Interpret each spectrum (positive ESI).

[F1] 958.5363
Ion at 113.060, int. 1000 = C6H9O2+
Ion at 347.221, int. 643 = C21H31O4+
Ion at 97.065, int. 547 = C6H9O+
Ion at 145.086, int. 360 = C7H13O3+
Ion at 95.050, int. 292 = C6H7O+
Ion at 491.300, int. 198 = C28H43O7+
Ion at 69.034, int. 130 = C4H5O+
Ion at 329.211, int. 124 = C21H29O3+
Ion at 67.055, int. 49 = C5H7+
C48H80NO18+; most likely C48H76O18 as [M+NH4]+. No structure assigned. tR 430 s.
Candidates for C48H76O18 [M+NH4]+, with the chance of each: COC1CC(OC2CCC3(C)C(=CCC4C3CCC3(C)C5C6COC5(C)OC43O6)C2)OC(C)C1OC1CC(OC)C(OC2CC(OC)C(OC3OC(CO)C(O)C(O)C3O)C(C)O2)C(C)O1 (in silico), p=0.09; COC1CC(OC2CCC3(C)C(=CCC45OC(C)C6CCC(=O)C6(C)C(CC43)O5)C2)OC(C)C1OC1CC(OC)C(OC2CC(OC)C(OC3OC(CO)C(O)C(O)C3O)C(C)O2)C(C)O1 (in silico), p=0.07; none of these, p=0.84

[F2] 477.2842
Ion at 315.195, int. 1000 = C20H27O3+
Ion at 297.185, int. 426 = C20H25O2+
Ion at 113.060, int. 397 = C6H9O2+
Ion at 199.148, int. 282
Ion at 69.034, int. 280 = C4H5O+
Ion at 145.086, int. 255 = C7H13O3+
Ion at 333.206, int. 196 = C20H29O4+
Ion at 237.164, int. 139
Ion at 197.132, int. 121
Ion at 95.050, int. 94 = C6H7O+
Ion at 279.174, int. 70
Ion at 127.076, int. 53
Ion at 271.169, int. 52
Ion at 183.116, int. 47
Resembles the [M+H]+ spectrum of Periplocymarin (COC1CC(OC2CCC3(C)C4CCC5(C)C(C6=CC(=O)OC6)CCC5(O)C4CCC3(O)C2)OC(C)C1O, m/z 535.3265); the precursor differs by -C3H6O. Likely C27H40O7, observed as [M+H]+. The link is tentative. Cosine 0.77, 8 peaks. tR 433 s.

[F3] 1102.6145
Ion at 113.060, int. 1000 = C6H9O2+
Ion at 97.065, int. 713 = C6H9O+
Ion at 95.050, int. 334 = C6H7O+
Ion at 145.086, int. 324 = C7H13O3+
Ion at 347.221, int. 311 = C21H31O4+
Ion at 491.300, int. 269 = C28H43O7+
Ion at 225.112, int. 58 = C12H17O4+
Ion at 275.112, int. 57 = C12H19O7+
Ion at 85.029, int. 55 = C4H5O2+
Ion at 145.050, int. 49 = C6H9O4+
Ion at 161.081, int. 47 = C7H13O4+
Ion at 329.210, int. 46 = C21H29O3+
Ion at 79.055, int. 45 = C6H7+
C55H92NO21+; most likely C55H88O21 as [M+NH4]+. No structure assigned. tR 435 s.
Candidates for C55H88O21 [M+NH4]+, with the chance of each: COC1CC(OC2CCC3(C)C(=CCC45OC(C)C6CCC(=O)C6(C)C(CC43)O5)C2)OC(C)C1OC1CC(OC)C(OC2CC(OC)C(OC3CC(OC)C(OC4OC(CO)C(O)C(O)C4O)C(C)O3)C(C)O2)C(C)O1, p=0.13; none of these, p=0.87

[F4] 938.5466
Ion at 145.086, int. 1000 = C7H13O3+
Ion at 113.060, int. 897 = C6H9O2+
Ion at 97.065, int. 670 = C6H9O+
Ion at 95.050, int. 553 = C6H7O+
Ion at 345.206, int. 339 = C21H29O4+
Ion at 327.195, int. 216 = C21H27O3+
Ion at 247.169, int. 187 = C16H23O2+
Ion at 229.159, int. 177 = C16H21O+
Ion at 309.184, int. 175 = C21H25O2+
Ion at 69.034, int. 133 = C4H5O+
Ion at 67.055, int. 42 = C5H7+
C49H80NO16+; most likely C49H76O16 as [M+NH4]+. No structure assigned. tR 447 s.
Candidates for C49H76O16 [M+NH4]+, with the chance of each: COC1CC(OC2C(C)OC(OC3C(C)OC(OC4C(C)OC(OC5CC6=CCC7C(=O)C(C)(c8ccoc8C)CCC7C6(C)CC5O)CC4OC)CC3OC)CC2OC)OC(C)C1O (in silico), p=0.09; COC1CC(OC2C(O)CC(OC3C(C)OC(OC4C(C)OC(OC5CC6=CCC7=C8CC9COC%10(C)OCC8(CCC7C6(C)CC5O)C9%10)CC4OC)CC3OC)OC2C)OC(C)C1O, p=0.05; none of these, p=0.86

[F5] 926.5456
Ion at 97.065, int. 1000 = C6H9O+
Ion at 113.060, int. 643 = C6H9O2+
Ion at 145.086, int. 407 = C7H13O3+
Ion at 95.050, int. 352 = C6H7O+
Ion at 347.221, int. 190 = C21H31O4+
Ion at 557.197, int. 148 = C21H35NO16+•
Ion at 630.230, int. 137
Ion at 69.034, int. 97 = C4H5O+
Ion at 333.207, int. 90 = C20H29O4+
Ion at 629.227, int. 79
Ion at 556.198, int. 70
Ion at 477.289, int. 69
Ion at 161.082, int. 52 = C7H13O4+
C48H80NO16+; most likely C48H76O16 as [M+NH4]+. No structure assigned. tR 462 s.

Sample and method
Sample origin: Pachypodium succulentum
MS platform: Orbitrap Fusion
Setting: botanical garden, adult live plants
Material: leaf
Study: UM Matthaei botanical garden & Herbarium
